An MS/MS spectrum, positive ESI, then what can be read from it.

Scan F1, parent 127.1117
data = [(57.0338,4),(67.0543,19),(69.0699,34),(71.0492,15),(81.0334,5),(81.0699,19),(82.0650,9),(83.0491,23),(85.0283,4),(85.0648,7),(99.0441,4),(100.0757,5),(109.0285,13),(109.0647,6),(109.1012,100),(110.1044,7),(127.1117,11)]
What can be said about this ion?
Ion formula C8H15O+; adduct and structure open. Estimated probability 1.00. RT 195 s.
Assigned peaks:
  m/z 127.1117 C8H15O+ precursor
  m/z 109.1012 C8H13+
  m/z 85.0648 C5H9O+
  m/z 83.0491 C5H7O+
  m/z 81.0699 C6H9+
  m/z 71.0492 C4H7O+
  m/z 69.0699 C5H9+
  m/z 67.0543 C5H7+

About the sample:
Source given for the study: built environment
Acquired on: Q Exactive
Run details: surface location: floor_by_exit; extract: 50% ethanol; setting: office building; method: C18 positive ESI Q Exactive Plus; material: cloth surface swab
Study: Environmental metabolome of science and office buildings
Keywords: built environment
